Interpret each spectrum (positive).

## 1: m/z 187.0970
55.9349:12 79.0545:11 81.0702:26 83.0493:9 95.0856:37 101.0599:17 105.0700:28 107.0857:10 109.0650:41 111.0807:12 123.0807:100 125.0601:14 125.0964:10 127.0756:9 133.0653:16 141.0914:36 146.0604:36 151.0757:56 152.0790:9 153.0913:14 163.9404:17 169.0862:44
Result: No confident match or formula. It comes off at 1.3 min.

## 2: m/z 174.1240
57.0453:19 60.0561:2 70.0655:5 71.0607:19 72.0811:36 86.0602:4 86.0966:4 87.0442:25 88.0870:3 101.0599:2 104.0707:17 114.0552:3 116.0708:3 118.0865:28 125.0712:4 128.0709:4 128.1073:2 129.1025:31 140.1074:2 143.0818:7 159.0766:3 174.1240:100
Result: Likely formula C7H15N3O2 ([M+H]+, ion C7H16N3O2+). Likely class: Carboxylic acids and derivatives. It comes off at 0.4 min.
Ranked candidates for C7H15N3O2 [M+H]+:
  CN=C(N)NC(C(=O)O)C(C)C (in silico) 0.05
  CN=C(NC)NCCCC(=O)O (in silico) 0.04
  NIO, CC(=N)NCCCC(N)C(=O)O 0.04
  none of these 0.87
Peaks:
  57.0453 = C2H5N2+ (loss of C5H11NO2)
  70.0655 = C4H8N+ (loss of C3H8N2O2)
  71.0607 = C3H7N2+ (loss of C4H9NO2)
  72.0811 = C4H10N+ (loss of C3H6N2O2)
  86.0602 = C4H8NO+ (loss of C3H8N2O)
  86.0966 = C5H12N+ (loss of C2H4N2O2)
  87.0442 = C4H7O2+ (loss of C3H9N3)
  88.0870 = C3H10N3+ (loss of C4H6O2)
  101.0599 = C5H9O2+ (loss of C2H7N3)
  104.0707 = C4H10NO2+ (loss of C3H6N2)
  114.0552 = C5H8NO2+ (loss of C2H8N2)
  116.0708 = C5H10NO2+ (loss of C2H6N2)
  118.0865 = C5H12NO2+ (loss of C2H4N2)
  125.0712 = C6H9N2O+ (loss of CH7NO)
  128.0709 = C6H10NO2+ (loss of CH6N2)
  129.1025 = C6H13N2O+ (loss of CH3NO)
  143.0818 = C6H11N2O2+ (loss of CH5N)
  174.1240 = C7H16N3O2+ precursor

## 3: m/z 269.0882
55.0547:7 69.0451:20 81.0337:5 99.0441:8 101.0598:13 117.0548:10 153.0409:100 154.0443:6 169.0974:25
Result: Likely formula C10H12N4O5 ([M+H]+, ion C10H13N4O5+). It comes off at 0.6 min.
Peaks:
  55.0547 = C4H7+
  69.0451 = C3H5N2+
  81.0337 = C5H5O+ (loss of C5H8N4O4)
  99.0441 = C5H7O2+ (loss of C5H6N4O3)
  101.0598 = C5H9O2+ (loss of C5H4N4O3)
  117.0548 = C5H9O3+ (loss of C5H4N4O2)
  153.0409 = C5H5N4O2+ (loss of C5H8O3)
  169.0974 = C8H13N2O2+ (loss of C2N2O3)

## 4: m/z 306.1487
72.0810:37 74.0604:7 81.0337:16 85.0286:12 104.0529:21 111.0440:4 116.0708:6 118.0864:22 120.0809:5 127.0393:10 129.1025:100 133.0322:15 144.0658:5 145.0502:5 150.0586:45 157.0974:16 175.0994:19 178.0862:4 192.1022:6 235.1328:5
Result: Likely formula C12H23N3O4S ([M+H]+, ion C12H24N3O4S+). It comes off at 1.1 min.
Ranked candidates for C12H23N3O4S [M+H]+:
  Val-Gly-Met, CSCCC(NC(=O)CNC(=O)C(N)C(C)C)C(=O)O 0.22
  Gly-Val-Met, CSCCC(NC(=O)C(NC(=O)CN)C(C)C)C(=O)O 0.10
  none of these 0.68
Peaks:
  72.0810 = C4H10N+
  74.0604 = C3H8NO+
  81.0337 = C5H5O+
  85.0286 = C4H5O2+
  104.0529 = C4H10NS+
  111.0440 = C6H7O2+ (loss of C6H17N3O2S)
  116.0708 = C5H10NO2+ (loss of C7H14N2O2S)
  118.0864 = C5H12NO2+ (loss of C7H12N2O2S)
  120.0809 = C8H10N+ (loss of C4H14N2O4S)
  127.0393 = C6H7O3+ (loss of C6H17N3OS)
  129.1025 = C6H13N2O+ (loss of C6H11NO3S)
  133.0322 = C5H9O2S+ (loss of C7H15N3O2)
  144.0658 = C6H10NO3+ (loss of C6H14N2OS)
  145.0502 = C6H9O4+ (loss of C6H15N3S)
  150.0586 = C5H12NO2S+ (loss of C7H12N2O2)
  157.0974 = C7H13N2O2+ (loss of C5H11NO2S)
  175.0994 = C11H13NO+•
  178.0862 = C10H12NO2+ (loss of C2H12N2O2S)
  192.1022 = C11H14NO2+ (loss of CH10N2O2S)

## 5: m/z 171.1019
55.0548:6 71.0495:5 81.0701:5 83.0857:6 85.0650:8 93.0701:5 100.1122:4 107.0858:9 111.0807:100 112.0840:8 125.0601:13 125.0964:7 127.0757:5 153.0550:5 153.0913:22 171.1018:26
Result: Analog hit: 6-[(2Z)-pent-2-en-1-yl]oxan-2-one | CCC=CCC1CCCC(=O)O1 | [M+H]+ | delta +1.9793 | +O -CH2. Ion C9H15O3+, neutral C9H14O3. The formula is firmer than the structure. It comes off at 0.8 min.
Peaks:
  55.0548 = C4H7+ (loss of C5H8O3)
  71.0495 = C4H7O+ (loss of C5H8O2)
  81.0701 = C6H9+ (loss of C3H6O3)
  83.0857 = C6H11+ (loss of C3H4O3)
  85.0650 = C5H9O+ (loss of C4H6O2)
  93.0701 = C7H9+ (loss of C2H6O3)
  107.0858 = C8H11+ (loss of CH2O2 + H2O)
  111.0807 = C7H11O+ (loss of C2H4O2)
  125.0601 = C7H9O2+ (loss of C2H6O)
  125.0964 = C8H13O+ (loss of CH2O2)
  127.0757 = C7H11O2+ (loss of C2H4O)
  153.0913 = C9H13O2+ (loss of H2O)
  171.1018 = C9H15O3+ precursor

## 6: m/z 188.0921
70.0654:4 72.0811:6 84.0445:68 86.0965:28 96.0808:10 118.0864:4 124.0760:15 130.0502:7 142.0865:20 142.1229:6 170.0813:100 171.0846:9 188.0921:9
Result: Composition C8H14NO4+; not identified further. Likely class: Carboxylic acids and derivatives. It comes off at 0.4 min.
Peaks:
  70.0654 = C4H8N+ (loss of C4H6O4)
  72.0811 = C4H10N+ (loss of C4H4O4)
  84.0445 = C4H6NO+ (loss of C4H8O3)
  86.0965 = C5H12N+ (loss of C3H2O4)
  96.0808 = C6H10N+ (loss of C2H4O4)
  118.0864 = C5H12NO2+ (loss of C3H2O2)
  124.0760 = C7H10NO+ (loss of CH2O2 + H2O)
  130.0502 = C5H8NO3+ (loss of C3H6O)
  142.0865 = C7H12NO2+ (loss of CH2O2)
  170.0813 = C8H12NO3+ (loss of H2O)
  188.0921 = C8H14NO4+ precursor

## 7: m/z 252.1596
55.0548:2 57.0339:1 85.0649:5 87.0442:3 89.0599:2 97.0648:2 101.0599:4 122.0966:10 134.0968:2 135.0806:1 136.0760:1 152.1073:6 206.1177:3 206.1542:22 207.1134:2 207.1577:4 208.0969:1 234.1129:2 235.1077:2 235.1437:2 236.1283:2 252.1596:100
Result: Likely formula C14H21NO3 ([M+H]+, ion C14H22NO3+). It comes off at 1.1 min.
Peaks:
  55.0548 = C4H7+ (loss of C10H15NO3)
  57.0339 = C3H5O+ (loss of C11H17NO2)
  85.0649 = C5H9O+ (loss of C9H13NO2)
  87.0442 = C4H7O2+ (loss of C10H15NO)
  97.0648 = C6H9O+ (loss of C8H13NO2)
  101.0599 = C5H9O2+ (loss of C9H13NO)
  122.0966 = C8H12N+ (loss of C6H10O3)
  134.0968 = C9H12N+ (loss of C5H10O3)
  135.0806 = C9H11O+ (loss of C5H11NO2)
  136.0760 = C8H10NO+ (loss of C6H12O2)
  152.1073 = C9H14NO+ (loss of C5H8O2)
  206.1177 = C12H16NO2+ (loss of C2H6O)
  206.1542 = C13H20NO+ (loss of CH2O2)
  208.0969 = C11H14NO3+ (loss of C3H8)
  236.1283 = C13H18NO3+ (loss of CH4)
  252.1596 = C14H22NO3+ precursor

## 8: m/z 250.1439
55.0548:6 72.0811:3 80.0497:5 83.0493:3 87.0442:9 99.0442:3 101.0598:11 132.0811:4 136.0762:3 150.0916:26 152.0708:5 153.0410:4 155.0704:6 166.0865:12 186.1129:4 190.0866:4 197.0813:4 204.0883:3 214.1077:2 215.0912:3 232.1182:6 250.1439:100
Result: Composition C14H20NO3+; not identified further. It comes off at 0.5 min.
Peaks:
  55.0548 = C4H7+ (loss of C10H13NO3)
  72.0811 = C4H10N+ (loss of C10H10O3)
  80.0497 = C5H6N+ (loss of C9H14O3)
  83.0493 = C5H7O+ (loss of C9H13NO2)
  87.0442 = C4H7O2+ (loss of C10H13NO)
  99.0442 = C5H7O2+ (loss of C9H13NO)
  101.0598 = C5H9O2+ (loss of C9H11NO)
  132.0811 = C9H10N+ (loss of C5H10O3)
  136.0762 = C8H10NO+ (loss of C6H10O2)
  150.0916 = C9H12NO+ (loss of C5H8O2)
  152.0708 = C8H10NO2+ (loss of C6H10O)
  155.0704 = C8H11O3+ (loss of C6H9N)
  166.0865 = C9H12NO2+ (loss of C5H8O)
  186.1129 = C9H16NO3+ (loss of C5H4)
  190.0866 = C11H12NO2+ (loss of C3H8O)
  250.1439 = C14H20NO3+ precursor

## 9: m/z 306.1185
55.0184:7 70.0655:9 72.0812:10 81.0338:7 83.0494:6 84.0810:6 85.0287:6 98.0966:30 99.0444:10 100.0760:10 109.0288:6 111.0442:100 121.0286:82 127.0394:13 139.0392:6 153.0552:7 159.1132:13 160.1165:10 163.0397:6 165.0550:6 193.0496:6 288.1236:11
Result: Tentative composition C12H20NO8+. It comes off at 0.9 min.
Peaks:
  55.0184 = C3H3O+
  70.0655 = C4H8N+
  72.0812 = C4H10N+
  81.0338 = C5H5O+
  83.0494 = C5H7O+
  84.0810 = C5H10N+
  85.0287 = C4H5O2+
  98.0966 = C6H12N+
  99.0444 = C5H7O2+
  100.0760 = C5H10NO+
  109.0288 = C6H5O2+ (loss of C6H15NO6)
  111.0442 = C6H7O2+ (loss of C6H13NO6)
  121.0286 = C7H5O2+ (loss of C5H15NO6)
  127.0394 = C6H7O3+ (loss of C6H13NO5)
  139.0392 = C7H7O3+ (loss of C5H13NO5)
  153.0552 = C8H9O3+ (loss of C4H11NO5)
  163.0397 = C9H7O3+ (loss of C3H13NO5)
  165.0550 = C9H9O3+ (loss of C3H11NO5)
  193.0496 = C10H9O4+ (loss of C2H11NO4)

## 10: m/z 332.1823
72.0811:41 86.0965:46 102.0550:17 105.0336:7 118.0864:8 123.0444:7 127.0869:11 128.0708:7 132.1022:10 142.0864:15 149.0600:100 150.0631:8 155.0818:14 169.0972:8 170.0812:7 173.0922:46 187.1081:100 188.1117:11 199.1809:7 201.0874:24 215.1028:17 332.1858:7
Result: Likely formula C14H25N3O6 ([M+H]+, ion C14H26N3O6+). It comes off at 1.1 min.
Peaks:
  72.0811 = C4H10N+
  86.0965 = C5H12N+
  102.0550 = C4H8NO2+
  105.0336 = C7H5O+
  118.0864 = C5H12NO2+
  123.0444 = C7H7O2+
  127.0869 = C6H11N2O+
  128.0708 = C6H10NO2+
  132.1022 = C6H14NO2+
  142.0864 = C7H12NO2+ (loss of C7H14N2O4)
  149.0600 = C9H9O2+ (loss of C5H17N3O4)
  155.0818 = C7H11N2O2+ (loss of C7H15NO4)
  169.0972 = C8H13N2O2+ (loss of C6H13NO4)
  170.0812 = C8H12NO3+ (loss of C6H14N2O3)
  173.0922 = C7H13N2O3+ (loss of C7H13NO3)
  187.1081 = C8H15N2O3+ (loss of C6H11NO3)
  199.1809 = C11H23N2O+ (loss of C3H3NO5)
  201.0874 = C8H13N2O4+ (loss of C6H13NO2)
  215.1028 = C9H15N2O4+ (loss of C5H11NO2)
  332.1858 = C14H26N3O6+ precursor

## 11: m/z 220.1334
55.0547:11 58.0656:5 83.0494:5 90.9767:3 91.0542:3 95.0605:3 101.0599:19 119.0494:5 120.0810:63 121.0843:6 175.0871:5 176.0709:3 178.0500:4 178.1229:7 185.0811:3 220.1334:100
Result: Composition C13H18NO2+; not identified further. It comes off at 1.2 min.
Peaks:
  55.0547 = C4H7+ (loss of C9H11NO2)
  58.0656 = C3H8N+ (loss of C10H10O2)
  83.0494 = C5H7O+ (loss of C8H11NO)
  91.0542 = C7H7+ (loss of C6H11NO2)
  101.0599 = C5H9O2+ (loss of C8H9N)
  119.0494 = C8H7O+ (loss of C5H11NO)
  120.0810 = C8H10N+ (loss of C5H8O2)
  176.0709 = C10H10NO2+ (loss of C3H8)
  178.1229 = C11H16NO+ (loss of C2H2O)
  220.1334 = C13H18NO2+ precursor

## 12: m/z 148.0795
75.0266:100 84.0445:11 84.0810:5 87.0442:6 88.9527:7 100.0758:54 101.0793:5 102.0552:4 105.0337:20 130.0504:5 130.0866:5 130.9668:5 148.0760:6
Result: Likely formula C6H13NOS ([M+H]+, ion C6H14NOS+). Likely class: Carboximidic acids and derivatives. It comes off at 1.5 min.
Ranked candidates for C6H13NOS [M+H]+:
  N-(2-methylsulfanylethyl)propanamide, CCC(=O)NCCSC (in silico) 0.22
  none of these 0.78
Peaks:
  75.0266 = C3H7S+ (loss of C3H7NO)
  84.0445 = C4H6NO+ (loss of C2H8S)
  84.0810 = C5H10N+ (loss of CH4OS)
  100.0758 = C5H10NO+ (loss of CH4S)

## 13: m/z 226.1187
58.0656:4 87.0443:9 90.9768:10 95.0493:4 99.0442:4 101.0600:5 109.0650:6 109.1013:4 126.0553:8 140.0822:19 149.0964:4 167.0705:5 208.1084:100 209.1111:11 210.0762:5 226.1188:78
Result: Likely formula C10H15N3O3 ([M+H]+, ion C10H16N3O3+). It comes off at 1.3 min.
Ranked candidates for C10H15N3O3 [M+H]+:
  O=C(O)CCCn1nc2n(c1=O)CCCC2 0.07
  4-[(4-methoxy-6-methylpyrimidin-2-yl)amino]butanoic acid, COc1cc(C)nc(NCCCC(=O)O)n1 0.07
  none of these 0.86
Peaks:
  58.0656 = C3H8N+ (loss of C7H8N2O3)
  87.0443 = C4H7O2+ (loss of C6H9N3O)
  95.0493 = C6H7O+ (loss of C4H9N3O2)
  99.0442 = C5H7O2+ (loss of C5H9N3O)
  101.0600 = C5H9O2+ (loss of C5H7N3O)
  109.0650 = C7H9O+ (loss of C3H7N3O2)
  109.1013 = C8H13+ (loss of C2H3N3O3)
  126.0553 = C6H8NO2+ (loss of C4H8N2O)
  140.0822 = C6H10N3O+ (loss of C4H6O2)
  167.0705 = C9H11O3+ (loss of CH5N3)
  208.1084 = C10H14N3O2+ (loss of H2O)
  226.1188 = C10H16N3O3+ precursor

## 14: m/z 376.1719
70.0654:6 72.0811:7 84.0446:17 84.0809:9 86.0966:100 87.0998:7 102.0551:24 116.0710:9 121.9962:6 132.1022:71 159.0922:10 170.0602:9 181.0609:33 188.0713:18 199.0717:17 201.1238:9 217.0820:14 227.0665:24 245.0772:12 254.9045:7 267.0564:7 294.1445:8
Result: Likely formula C15H25N3O8 ([M+H]+, ion C15H26N3O8+). Likely class: Polypeptides. It comes off at 1.1 min.
Ranked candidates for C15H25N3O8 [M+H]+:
  Glu-Asp-Ile, CCC(C)C(NC(=O)C(CC(=O)O)NC(=O)C(N)CCC(=O)O)C(=O)O 0.06
  Glu-Asp-Leu, CC(C)CC(NC(=O)C(CC(=O)O)NC(=O)C(N)CCC(=O)O)C(=O)O 0.04
  none of these 0.90
Peaks:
  70.0654 = C4H8N+
  72.0811 = C4H10N+
  84.0446 = C4H6NO+
  84.0809 = C5H10N+
  86.0966 = C5H12N+
  102.0551 = C4H8NO2+
  116.0710 = C5H10NO2+
  132.1022 = C6H14NO2+
  159.0922 = C10H11N2+
  170.0602 = C11H8NO+
  181.0609 = C8H9N2O3+ (loss of C7H17NO5)
  188.0713 = C11H10NO2+ (loss of C4H16N2O6)
  199.0717 = C8H11N2O4+ (loss of C7H15NO4)
  201.1238 = C9H17N2O3+ (loss of C6H9NO5)
  217.0820 = C8H13N2O5+ (loss of C7H13NO3)
  227.0665 = C9H11N2O5+ (loss of C6H15NO3)
  245.0772 = C9H13N2O6+ (loss of C6H13NO2)
  294.1445 = C14H20N3O4+ (loss of CH6O4)

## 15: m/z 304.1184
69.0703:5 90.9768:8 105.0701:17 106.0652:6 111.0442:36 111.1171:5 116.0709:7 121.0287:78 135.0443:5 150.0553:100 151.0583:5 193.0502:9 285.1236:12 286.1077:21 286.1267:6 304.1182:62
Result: Tentative composition C16H18NO5+. It comes off at 1.3 min.
Peaks:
  69.0703 = C5H9+
  105.0701 = C8H9+ (loss of C8H9NO5)
  106.0652 = C7H8N+ (loss of C9H10O5)
  111.0442 = C6H7O2+ (loss of C10H11NO3)
  116.0709 = C5H10NO2+ (loss of C11H8O3)
  121.0287 = C7H5O2+ (loss of C9H13NO3)
  135.0443 = C8H7O2+ (loss of C8H11NO3)
  150.0553 = C8H8NO2+ (loss of C8H10O3)
  193.0502 = C10H9O4+ (loss of C6H9NO)
  286.1077 = C16H16NO4+ (loss of H2O)
  304.1182 = C16H18NO5+ precursor

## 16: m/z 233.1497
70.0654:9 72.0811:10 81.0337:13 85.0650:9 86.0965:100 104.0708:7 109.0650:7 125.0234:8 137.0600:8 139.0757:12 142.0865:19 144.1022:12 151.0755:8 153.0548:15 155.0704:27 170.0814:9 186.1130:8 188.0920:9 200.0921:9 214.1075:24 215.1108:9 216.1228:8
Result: Likely formula C10H17NO4 ([M+NH4]+, ion C10H21N2O4+). It comes off at 0.5 min.
Peaks:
  70.0654 = C4H8N+ (loss of C6H13NO4)
  72.0811 = C4H10N+ (loss of C6H11NO4)
  81.0337 = C5H5O+ (loss of C5H16N2O3)
  85.0650 = C5H9O+ (loss of C5H12N2O3)
  86.0965 = C5H12N+ (loss of C5H9NO4)
  104.0708 = C4H10NO2+ (loss of C6H11NO2)
  109.0650 = C7H9O+ (loss of C3H12N2O3)
  125.0234 = C6H5O3+ (loss of C4H16N2O)
  137.0600 = C8H9O2+ (loss of C2H12N2O2)
  139.0757 = C8H11O2+ (loss of C2H10N2O2)
  142.0865 = C7H12NO2+ (loss of C3H9NO2)
  144.1022 = C7H14NO2+ (loss of C3H7NO2)
  151.0755 = C9H11O2+ (loss of CH10N2O2)
  155.0704 = C8H11O3+ (loss of C2H10N2O)
  170.0814 = C8H12NO3+ (loss of C2H9NO)
  186.1130 = C9H16NO3+ (loss of CH5NO)
  188.0920 = C8H14NO4+ (loss of C2H7N)
  216.1228 = C10H18NO4+ (loss of NH3)

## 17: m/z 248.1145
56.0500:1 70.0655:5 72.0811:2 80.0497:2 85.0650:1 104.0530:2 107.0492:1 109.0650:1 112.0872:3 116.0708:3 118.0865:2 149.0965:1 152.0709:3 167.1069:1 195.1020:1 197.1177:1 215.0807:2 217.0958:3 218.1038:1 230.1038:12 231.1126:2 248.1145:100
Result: Tentative composition C11H14N5O2+. It comes off at 0.9 min.
Peaks:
  56.0500 = C3H6N+ (loss of C8H8N4O2)
  70.0655 = C4H8N+ (loss of C7H6N4O2)
  72.0811 = C4H10N+ (loss of C7H4N4O2)
  80.0497 = C5H6N+ (loss of C6H8N4O2)
  85.0650 = C5H9O+ (loss of C6H5N5O)
  107.0492 = C7H7O+ (loss of C4H7N5O)
  109.0650 = C7H9O+ (loss of C4H5N5O)
  112.0872 = C5H10N3+ (loss of C6H4N2O2)
  116.0708 = C5H10NO2+ (loss of C6H4N4)
  152.0709 = C8H10NO2+ (loss of C3H4N4)
  215.0807 = C10H9N5O+•
  217.0958 = C10H11N5O+•
  218.1038 = C10H12N5O+ (loss of CH2O)
  230.1038 = C11H12N5O+ (loss of H2O)
  231.1126 = C11H13N5O+•
  248.1145 = C11H14N5O2+ precursor

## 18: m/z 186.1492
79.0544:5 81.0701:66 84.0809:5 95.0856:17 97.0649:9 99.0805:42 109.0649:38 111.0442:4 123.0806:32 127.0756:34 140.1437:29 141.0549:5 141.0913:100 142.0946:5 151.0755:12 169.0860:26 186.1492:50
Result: Likely formula C10H19NO2 ([M+H]+, ion C10H20NO2+). It comes off at 0.9 min.
Peaks:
  79.0544 = C6H7+ (loss of C4H13NO2)
  81.0701 = C6H9+ (loss of C4H11NO2)
  84.0809 = C5H10N+ (loss of C5H10O2)
  95.0856 = C7H11+ (loss of C3H9NO2)
  97.0649 = C6H9O+ (loss of C4H11NO)
  99.0805 = C6H11O+ (loss of C4H9NO)
  109.0649 = C7H9O+ (loss of C3H11NO)
  123.0806 = C8H11O+ (loss of C2H9NO)
  127.0756 = C7H11O2+ (loss of C3H9N)
  140.1437 = C9H18N+ (loss of CH2O2)
  141.0913 = C8H13O2+ (loss of C2H7N)
  186.1492 = C10H20NO2+ precursor

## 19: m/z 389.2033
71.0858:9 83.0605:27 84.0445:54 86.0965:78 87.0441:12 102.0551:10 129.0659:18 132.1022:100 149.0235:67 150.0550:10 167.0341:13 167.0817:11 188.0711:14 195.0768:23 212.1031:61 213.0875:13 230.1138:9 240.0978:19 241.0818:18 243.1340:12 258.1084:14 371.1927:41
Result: Likely formula C16H28N4O7 ([M+H]+, ion C16H29N4O7+). It comes off at 1.1 min.
Ranked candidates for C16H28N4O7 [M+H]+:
  Glu-Gln-Leu, CC(C)CC(NC(=O)C(CCC(N)=O)NC(=O)C(N)CCC(=O)O)C(=O)O 0.18
  Gln-Glu-Leu, CC(C)CC(NC(=O)C(CCC(=O)O)NC(=O)C(N)CCC(N)=O)C(=O)O 0.06
  Glu-Gln-Ile, CCC(C)C(NC(=O)C(CCC(N)=O)NC(=O)C(N)CCC(=O)O)C(=O)O 0.04
  none of these 0.72
Peaks:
  71.0858 = C5H11+
  83.0605 = C4H7N2+
  84.0445 = C4H6NO+
  86.0965 = C5H12N+
  87.0441 = C4H7O2+
  102.0551 = C4H8NO2+
  129.0659 = C5H9N2O2+
  132.1022 = C6H14NO2+
  149.0235 = C8H5O3+
  150.0550 = C8H8NO2+
  167.0341 = C8H7O4+
  167.0817 = C8H11N2O2+
  188.0711 = C11H10NO2+
  195.0768 = C9H11N2O3+ (loss of C7H18N2O4)
  212.1031 = C9H14N3O3+ (loss of C7H15NO4)
  213.0875 = C9H13N2O4+ (loss of C7H16N2O3)
  230.1138 = C9H16N3O4+ (loss of C7H13NO3)
  240.0978 = C10H14N3O4+ (loss of C6H15NO3)
  241.0818 = C10H13N2O5+ (loss of C6H16N2O2)
  243.1340 = C11H19N2O4+ (loss of C5H10N2O3)
  258.1084 = C10H16N3O5+ (loss of C6H13NO2)
  371.1927 = C16H27N4O6+ (loss of H2O)

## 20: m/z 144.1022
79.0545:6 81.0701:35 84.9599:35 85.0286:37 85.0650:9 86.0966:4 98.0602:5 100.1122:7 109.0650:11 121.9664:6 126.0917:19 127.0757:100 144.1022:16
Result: Composition C7H14NO2+; not identified further. It comes off at 0.7 min.
Peaks:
  79.0545 = C6H7+ (loss of CH7NO2)
  81.0701 = C6H9+ (loss of CH5NO2)
  85.0286 = C4H5O2+ (loss of C3H9N)
  85.0650 = C5H9O+ (loss of C2H5NO)
  86.0966 = C5H12N+ (loss of C2H2O2)
  98.0602 = C5H8NO+ (loss of C2H6O)
  100.1122 = C6H14N+ (loss of CO2)
  109.0650 = C7H9O+ (loss of H2O + NH3)
  126.0917 = C7H12NO+ (loss of H2O)
  127.0757 = C7H11O2+ (loss of NH3)
  144.1022 = C7H14NO2+ precursor

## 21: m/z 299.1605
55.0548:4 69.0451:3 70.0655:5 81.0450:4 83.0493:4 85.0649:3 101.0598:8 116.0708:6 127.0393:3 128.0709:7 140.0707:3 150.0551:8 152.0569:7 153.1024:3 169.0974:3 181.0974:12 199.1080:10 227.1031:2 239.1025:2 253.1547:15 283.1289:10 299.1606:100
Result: Tentative composition C14H23N2O5+. This ion alone may not settle the call. It comes off at 0.5 min.
Peaks:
  55.0548 = C4H7+
  69.0451 = C3H5N2+
  70.0655 = C4H8N+
  81.0450 = C4H5N2+
  83.0493 = C5H7O+
  85.0649 = C5H9O+
  101.0598 = C5H9O2+ (loss of C9H14N2O3)
  116.0708 = C5H10NO2+ (loss of C9H13NO3)
  127.0393 = C6H7O3+ (loss of C8H16N2O2)
  128.0709 = C6H10NO2+ (loss of C8H13NO3)
  140.0707 = C7H10NO2+ (loss of C7H13NO3)
  150.0551 = C8H8NO2+ (loss of C6H15NO3)
  153.1024 = C8H13N2O+ (loss of C6H10O4)
  169.0974 = C8H13N2O2+ (loss of C6H10O3)
  181.0974 = C9H13N2O2+ (loss of C5H10O3)
  199.1080 = C9H15N2O3+ (loss of C5H8O2)
  227.1031 = C10H15N2O4+ (loss of C4H8O)
  239.1025 = C11H15N2O4+ (loss of C3H8O)
  253.1547 = C13H21N2O3+ (loss of CH2O2)
  283.1289 = C13H19N2O5+ (loss of CH4)
  299.1606 = C14H23N2O5+ precursor

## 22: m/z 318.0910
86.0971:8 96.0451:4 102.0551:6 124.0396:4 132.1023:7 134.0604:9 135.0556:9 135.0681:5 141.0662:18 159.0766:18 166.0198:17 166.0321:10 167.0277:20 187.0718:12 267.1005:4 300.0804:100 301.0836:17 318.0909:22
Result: Likely formula C15H15N3O3S ([M+H]+, ion C15H16N3O3S+). It comes off at 0.9 min.
Ranked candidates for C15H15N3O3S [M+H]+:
  Cc1c(CSc2nc3ccc(O)cc3[nH]2)[nH]cc(CO)c1=O (in silico) 0.10
  none of these 0.90
Peaks:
  96.0451 = C5H6NO+
  102.0551 = C4H8NO2+
  124.0396 = C6H6NO2+ (loss of C9H10N2OS)
  134.0604 = C8H8NO+ (loss of C7H8N2O2S)
  135.0556 = C7H7N2O+ (loss of C8H9NO2S)
  141.0662 = C6H9N2O2+ (loss of C9H7NOS)
  159.0766 = C6H11N2O3+ (loss of C9H5NS)
  166.0198 = C7H6N2OS+•
  166.0321 = C8H8NOS+ (loss of C7H8N2O2)
  167.0277 = C7H7N2OS+ (loss of C8H9NO2)
  300.0804 = C15H14N3O2S+ (loss of H2O)
  318.0909 = C15H16N3O3S+ precursor

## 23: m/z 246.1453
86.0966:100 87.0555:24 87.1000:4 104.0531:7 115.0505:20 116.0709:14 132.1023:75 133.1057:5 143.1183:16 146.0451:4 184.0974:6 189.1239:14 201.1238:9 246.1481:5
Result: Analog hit: H-Gly-Gly-Pro-OH | NCC(=O)NCC(=O)N1CCCC1C(=O)O | [M+H]+ | delta +16.0313 | +CH4. So [M+H]+ of C10H19N3O4. The link is tentative. It comes off at 0.8 min.
Peaks:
  86.0966 = C5H12N+ (loss of C5H8N2O4)
  87.0555 = C3H7N2O+ (loss of C7H13NO3)
  115.0505 = C4H7N2O2+ (loss of C6H13NO2)
  116.0709 = C5H10NO2+ (loss of C5H10N2O2)
  132.1023 = C6H14NO2+ (loss of C4H6N2O2)
  143.1183 = C7H15N2O+ (loss of C3H5NO3)
  189.1239 = C8H17N2O3+ (loss of C2H3NO)
  201.1238 = C9H17N2O3+ (loss of CH3NO)
  246.1481 = C10H20N3O4+ precursor

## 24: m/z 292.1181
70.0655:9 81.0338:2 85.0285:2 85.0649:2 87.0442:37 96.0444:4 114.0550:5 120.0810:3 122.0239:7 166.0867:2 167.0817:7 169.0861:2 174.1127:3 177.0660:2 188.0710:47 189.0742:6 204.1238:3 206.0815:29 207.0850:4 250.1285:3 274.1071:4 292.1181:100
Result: Tentative composition C15H18NO5+. It comes off at 1.0 min.
Peaks:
  70.0655 = C4H8N+
  81.0338 = C5H5O+
  85.0285 = C4H5O2+
  85.0649 = C5H9O+
  87.0442 = C4H7O2+
  96.0444 = C5H6NO+ (loss of C10H12O4)
  114.0550 = C5H8NO2+ (loss of C10H10O3)
  120.0810 = C8H10N+ (loss of C7H8O5)
  122.0239 = C6H4NO2+ (loss of C9H14O3)
  166.0867 = C9H12NO2+ (loss of C6H6O3)
  188.0710 = C11H10NO2+ (loss of C4H8O3)
  206.0815 = C11H12NO3+ (loss of C4H6O2)
  274.1071 = C15H16NO4+ (loss of H2O)
  292.1181 = C15H18NO5+ precursor

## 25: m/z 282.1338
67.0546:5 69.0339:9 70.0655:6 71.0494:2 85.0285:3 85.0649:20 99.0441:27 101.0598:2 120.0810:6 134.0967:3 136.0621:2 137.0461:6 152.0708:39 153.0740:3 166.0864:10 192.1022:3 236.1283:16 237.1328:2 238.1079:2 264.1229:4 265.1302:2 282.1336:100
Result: Tentative composition C14H20NO5+. It comes off at 0.5 min.
Peaks:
  67.0546 = C5H7+
  69.0339 = C4H5O+
  70.0655 = C4H8N+
  71.0494 = C4H7O+
  85.0285 = C4H5O2+ (loss of C10H15NO3)
  85.0649 = C5H9O+ (loss of C9H11NO4)
  99.0441 = C5H7O2+ (loss of C9H13NO3)
  101.0598 = C5H9O2+ (loss of C9H11NO3)
  120.0810 = C8H10N+ (loss of C6H10O5)
  134.0967 = C9H12N+ (loss of C5H8O5)
  152.0708 = C8H10NO2+ (loss of C6H10O3)
  166.0864 = C9H12NO2+ (loss of C5H8O3)
  192.1022 = C11H14NO2+ (loss of C3H6O3)
  236.1283 = C13H18NO3+ (loss of CH2O2)
  238.1079 = C12H16NO4+ (loss of C2H4O)
  264.1229 = C14H18NO4+ (loss of H2O)
  282.1336 = C14H20NO5+ precursor

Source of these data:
Sample origin: Homo sapiens
Acquired on: Q Exactive
Study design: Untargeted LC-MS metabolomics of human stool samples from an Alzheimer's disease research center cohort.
Run details: material: stool
Project: U19 Stanford ADRC Samples
Keywords: metabolomics, stool samples
MassIVE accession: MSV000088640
